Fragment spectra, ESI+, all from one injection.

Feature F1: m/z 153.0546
'65.0393' '0.03' = C5H5+ (C3H4O3 lost)
'72.9376' '0.03'
'93.0339' '0.09' = C6H5O+ (C2H4O2 lost)
'95.0131' '0.03'
'110.0365' '0.32' = C6H6O2+•
'111.0445' '0.20' = C6H7O2+ (C2H2O lost)
'111.9687' '0.04'
'123.0083' '0.04'
'125.0599' '1.00' = C7H9O2+ (CO lost)
'126.0631' '0.07'
'130.9665' '0.04'
'139.0390' '0.29'
'148.9772' '0.06'
'153.0547' '0.39' = precursor
Annotation: C8H8O3, [M+H]+: Vanillin or an isomer (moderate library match). COc1cc(C=O)ccc1O Ambiguous: 3-Hydroxyphenylacetic acid (O=C(O)Cc1cccc(O)c1) fits too. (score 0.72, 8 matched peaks). Observed at 1.5 min.

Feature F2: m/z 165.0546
'84.9603' '0.01'
'91.0545' '0.02' = C7H7+ benzyl/tropylium
'115.9643' '0.02'
'119.0493' '0.20' = C8H7O+ (CH2O2 lost)
'120.0529' '0.01'
'123.0442' '0.01' = C7H7O2+ (C2H2O lost)
'142.9669' '0.08'
'147.0440' '1.00' = C9H7O2+ coumaroyl acylium
'148.0473' '0.09'
'165.0547' '0.02' = precursor
Annotation: p-coumaric acid, C9H8O3, [M+H]+, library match (level 2). SMILES O=C(O)C=Cc1ccc(O)cc1. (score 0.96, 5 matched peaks). Observed at 1.8 min.

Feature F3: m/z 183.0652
'79.0547' '0.08' = C6H7+
'95.0495' '0.06' = C6H7O+ (C3H4O3 lost)
'107.0494' '0.21' = C7H7O+ (C2H4O3 lost)
'113.9638' '0.14'
'124.0519' '0.30' = C7H8O2+•
'125.0605' '0.04' = C7H9O2+ (C2H2O2 lost)
'132.9585' '0.04'
'139.0751' '0.10' = C8H11O2+ (CO2 lost)
'141.0544' '0.15'
'151.0388' '1.00' = C8H7O3+ (CH4O lost)
'152.0422' '0.06'
'155.9745' '0.09'
'169.0493' '0.34'
'183.0650' '0.04' = precursor
Annotation: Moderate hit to Methyl vanillate, COC(=O)c1ccc(O)c(OC)c1; C9H10O4 as [M+H]+. The formula is firmer than the structure. Compound class: Benzenoids / Benzene and substituted derivatives. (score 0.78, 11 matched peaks). Observed at 2.9 min.

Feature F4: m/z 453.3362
'93.0702' '0.43' = C7H9+
'95.0859' '0.57' = C7H11+
'109.1014' '0.43' = C8H13+
'119.0857' '0.39' = C9H11+
'121.1013' '0.53'
'145.1012' '0.45'
'159.1166' '0.46'
'161.1324' '0.41'
'173.1325' '0.82' = C13H17+
'175.1481' '0.50' = C13H19+
'185.1326' '0.48' = C14H17+
'187.1480' '1.00' = C14H19+
'201.1637' '0.44' = C15H21+
'295.2423' '0.42' = C22H31+
Annotation: [M+H]+ of C30H44O3; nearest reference CC(=CC=CC(C)C(=O)O)C1CCC2(C)C3CCC4C(C)(C)C(=O)CCC45CC35CCC12C, or a close isomer. The isomer 3-oxocycloart-22,24-dien-26-oic acid (CC(=CC=CC(C)C1CCC2(C)C3CCC4C(C)(C)C(=O)CCC45CC35CCC12C)C(=O)O) fits about as well. Observed at 4.0 min.

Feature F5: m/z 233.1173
'91.0547' '0.56' = C7H7+ benzyl/tropylium
'105.0702' '0.10' = C8H9+ from *CCc1ccccc1
'109.0651' '0.07' = C7H9O+
'111.0444' '0.06' = C6H7O2+
'117.0701' '1.00' = C9H9+
'118.0734' '0.08'
'129.0699' '0.09' = C10H9+
'155.0855' '0.35' = C12H11+ (C2H6O3 lost)
'159.0806' '0.07' = C11H11O+ (C3H6O2 lost)
'173.1325' '0.07'
'183.0804' '0.06' = C13H11O+ (CH6O2 lost)
'187.1118' '0.49' = C13H15O+ (CH2O2 lost)
'188.1151' '0.07'
'215.1068' '0.10' = C14H15O2+ (H2O lost)
Annotation: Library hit: Dihydrokavain; C14H16O3; [M+H]+; COC1=CC(=O)OC(CCc2ccccc2)C1. Compound class: Phenylpropanoids and polyketides / Kavalactones. Observed at 4.0 min.

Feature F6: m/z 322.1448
'63.9554' '0.01'
'134.0605' '0.01' = C8H8NO+
'254.0821' '0.01' = C15H12NO3+ (C5H8 lost)
'289.1103' '0.01'
'292.0975' '0.18' = C18H14NO3+ (C2H6 lost)
'293.1006' '0.03'
'304.1337' '0.02' = C20H18NO2+ (H2O lost)
'307.1212' '0.05' = C19H17NO3+•
'308.1238' '0.01'
'322.1447' '1.00' = precursor
Annotation: Level 3: C20H19NO3 | [M+H]+ | Acronine or isomer | COc1cc2c(c3c1c(=O)c1ccccc1n3C)C=CC(C)(C)O2. (Quinolines and derivatives). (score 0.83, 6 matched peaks). Observed at 4.5 min.

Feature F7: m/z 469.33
'89.0603' '0.74'
'95.0861' '0.89' = C7H11+
'107.0861' '0.38' = C8H11+
'109.1017' '0.46' = C8H13+
'119.0860' '0.57' = C9H11+
'121.1016' '0.45'
'133.1013' '0.38'
'135.1170' '0.38'
'147.1170' '0.35'
'175.1485' '0.55' = C13H19+
'187.1485' '0.46' = C14H19+
'189.1641' '0.61' = C14H21+
'217.1591' '0.65' = C15H21O+
'233.1539' '1.00' = C15H21O2+
Annotation: Ion C30H45O4+; neutral C30H44O4, RDBE 9; structure open. Observed at 6.7 min.

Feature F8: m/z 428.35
'57.0345' '0.35'
'57.0709' '0.87' = C4H9+
'67.0552' '0.48' = C5H7+
'69.0708' '0.82' = C5H9+
'71.0864' '0.65' = C5H11+
'81.0708' '0.88' = C6H9+
'83.0864' '0.80' = C6H11+
'85.1021' '0.38' = C6H13+
'95.0864' '1.00' = C7H11+
'97.1020' '0.60' = C7H13+
'107.0863' '0.32' = C8H11+
'109.1019' '0.56' = C8H13+
'121.1019' '0.49'
'135.1175' '0.49'
Annotation: C28H45NO2, [M+H]+: FA 20:2 amide of tyramine or an isomer (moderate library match). The chain is known only by its carbons and double bonds. (N-acyl amide). Observed at 7.0 min.

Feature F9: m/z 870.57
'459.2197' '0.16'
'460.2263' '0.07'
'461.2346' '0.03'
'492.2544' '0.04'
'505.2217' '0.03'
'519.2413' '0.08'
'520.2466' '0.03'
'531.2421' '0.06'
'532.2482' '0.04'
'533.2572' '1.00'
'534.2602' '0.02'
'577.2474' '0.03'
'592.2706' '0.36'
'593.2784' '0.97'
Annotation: Not annotated. Observed at 9.8 min.

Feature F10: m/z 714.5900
'60.0451' '1.00' = C2H6NO+
'69.0705' '0.13' = C5H9+
'81.0704' '0.11' = C6H9+
'83.0860' '0.23' = C6H11+
'86.0606' '0.12' = C4H8NO+
'95.0860' '0.13' = C7H11+
'97.1016' '0.13' = C7H13+
'264.2688' '0.34' = C18H34N+
'265.2747' '0.23'
'282.2791' '0.54' = C18H36NO+
'283.2827' '0.44'
'300.2899' '0.13' = C18H38NO2+
'301.2928' '0.12'
'319.2245' '0.20'
Annotation: Head-group and chain ions give hexosylceramide: HexCer 18:1;O2/17:0, C41H79NO8, [M+H]+. Observed at 10.3 min.

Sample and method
Source: Euphorbiaceae
Acquired on: Q-Exactive Plus
Preparation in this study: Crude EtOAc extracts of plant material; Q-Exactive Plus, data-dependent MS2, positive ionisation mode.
Method: Q-Exactive Plus, ddMS2, positive mode
Material: plant crude extract
Setting: New Caledonia
Extract: ethyl acetate
Project: New Caledonian Euphorbiaceae part1
Accession: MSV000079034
